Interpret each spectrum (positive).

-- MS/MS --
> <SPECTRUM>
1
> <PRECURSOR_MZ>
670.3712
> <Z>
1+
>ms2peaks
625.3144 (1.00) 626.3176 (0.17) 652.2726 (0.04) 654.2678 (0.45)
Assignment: Unassigned. It comes off at 2.0 min.

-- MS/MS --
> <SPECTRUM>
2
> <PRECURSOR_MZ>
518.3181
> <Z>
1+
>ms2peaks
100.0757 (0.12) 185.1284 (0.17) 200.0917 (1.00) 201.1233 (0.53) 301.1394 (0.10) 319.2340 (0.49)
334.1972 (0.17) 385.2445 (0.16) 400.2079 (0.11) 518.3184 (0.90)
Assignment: Ion C23H44N5O8+, likely [M+H]+ of C23H43N5O8; structure open. It comes off at 2.1 min.
Possible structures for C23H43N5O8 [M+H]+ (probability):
NCCCCCN(O)C(=O)CCC(=O)NCCCCCN(O)C(=O)CCC(=O)NCCCCC(=O)O (in silico), p=9%
CC(C)C(NC(=O)CCC(=O)N(O)CCCCCNC(=O)CCC(=O)N(O)CCCCCN)C(=O)O (in silico), p=8%
other, p=83%
Fragment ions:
100.0757 = C5H10NO+
185.1284 = C9H17N2O2+
200.0917 = C9H14NO4+
201.1233 = C9H17N2O3+
301.1394 = C13H21N2O6+
319.2340 = C14H31N4O4+
334.1972 = C14H28N3O6+
385.2445 = C18H33N4O5+
400.2079 = C18H30N3O7+
518.3184 = C23H44N5O8+ (precursor)

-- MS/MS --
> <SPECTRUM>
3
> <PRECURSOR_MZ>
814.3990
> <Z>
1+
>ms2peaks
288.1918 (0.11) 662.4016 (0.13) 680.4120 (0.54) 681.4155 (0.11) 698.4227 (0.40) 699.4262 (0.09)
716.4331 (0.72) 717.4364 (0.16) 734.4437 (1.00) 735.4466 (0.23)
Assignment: No annotation. It comes off at 2.1 min.

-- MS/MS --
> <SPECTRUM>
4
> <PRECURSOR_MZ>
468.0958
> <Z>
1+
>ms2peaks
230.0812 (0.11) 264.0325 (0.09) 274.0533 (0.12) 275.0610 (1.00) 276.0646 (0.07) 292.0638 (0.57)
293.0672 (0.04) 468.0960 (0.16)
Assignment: The ion is best explained as C20H22NO10S+. It comes off at 2.1 min.
Fragment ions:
230.0812 = C13H12NO3+
264.0325 = C12H10NO4S+
274.0533 = C14H12NO3S+
275.0610 = C14H13NO3S+•
292.0638 = C14H14NO4S+
468.0960 = C20H22NO10S+ (precursor)

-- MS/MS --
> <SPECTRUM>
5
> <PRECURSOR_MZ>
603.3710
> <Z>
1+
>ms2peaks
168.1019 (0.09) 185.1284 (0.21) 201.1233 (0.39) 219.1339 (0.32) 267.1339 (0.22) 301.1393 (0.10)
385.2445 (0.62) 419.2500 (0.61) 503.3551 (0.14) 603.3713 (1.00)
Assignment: Ion C27H51N6O9+, likely [M+H]+ of C27H50N6O9; structure open. It comes off at 2.2 min.
Possible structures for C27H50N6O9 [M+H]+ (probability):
NCCCCCNC(=O)CCC(=O)N(O)CCCCCNC(=O)CCC(=O)N(O)CCCCCNC(=O)CCC(=O)O (in silico), p=12%
other, p=88%
Fragment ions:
168.1019 = C9H14NO2+
185.1284 = C9H17N2O2+
201.1233 = C9H17N2O3+
219.1339 = C9H19N2O4+
267.1339 = C13H19N2O4+
301.1393 = C13H21N2O6+
419.2500 = C18H35N4O7+
503.3551 = C23H47N6O6+
603.3713 = C27H51N6O9+ (precursor)

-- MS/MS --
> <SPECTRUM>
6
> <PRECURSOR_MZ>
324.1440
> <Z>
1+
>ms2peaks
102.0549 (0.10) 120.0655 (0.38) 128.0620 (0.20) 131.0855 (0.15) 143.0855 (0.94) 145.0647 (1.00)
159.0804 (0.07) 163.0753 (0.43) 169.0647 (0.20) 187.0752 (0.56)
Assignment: Ion C16H22NO6+, likely [M+H]+ of C16H21NO6; structure open. It comes off at 2.2 min.
Fragment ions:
102.0549 = C4H8NO2+
120.0655 = C4H10NO3+
128.0620 = C10H8+•
131.0855 = C10H11+
143.0855 = C11H11+
145.0647 = C10H9O+
159.0804 = C11H11O+
163.0753 = C10H11O2+
169.0647 = C12H9O+
187.0752 = C12H11O2+

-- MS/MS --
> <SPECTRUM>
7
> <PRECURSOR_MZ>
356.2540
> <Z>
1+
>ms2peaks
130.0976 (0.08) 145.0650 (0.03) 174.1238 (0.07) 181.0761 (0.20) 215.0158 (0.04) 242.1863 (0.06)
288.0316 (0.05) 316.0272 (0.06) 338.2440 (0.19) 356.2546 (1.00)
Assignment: Ion formula probably C18H34N3O4+. It comes off at 2.2 min.
Fragment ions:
130.0976 = C5H12N3O+
145.0650 = C10H9O+
174.1238 = C7H16N3O2+
181.0761 = C12H9N2+
242.1863 = C12H24N3O2+
338.2440 = C18H32N3O3+
356.2546 = C18H34N3O4+ (precursor)

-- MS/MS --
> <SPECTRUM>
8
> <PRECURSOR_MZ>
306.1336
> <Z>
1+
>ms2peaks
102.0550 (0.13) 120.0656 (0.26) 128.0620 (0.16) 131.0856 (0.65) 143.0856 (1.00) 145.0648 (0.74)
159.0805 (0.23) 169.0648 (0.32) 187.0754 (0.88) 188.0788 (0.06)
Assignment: The ion is C16H20NO5+. It comes off at 2.2 min.
Fragment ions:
102.0550 = C4H8NO2+
120.0656 = C4H10NO3+
128.0620 = C10H8+•
131.0856 = C10H11+
143.0856 = C11H11+
145.0648 = C10H9O+
159.0805 = C11H11O+
169.0648 = C12H9O+
187.0754 = C12H11O2+

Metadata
Species: Streptomyces sp.
Acquired on: Q Exactive
Time: 14 days
Material: culture extract
Extract: methanol
Medium: ISP-2 agar
Method: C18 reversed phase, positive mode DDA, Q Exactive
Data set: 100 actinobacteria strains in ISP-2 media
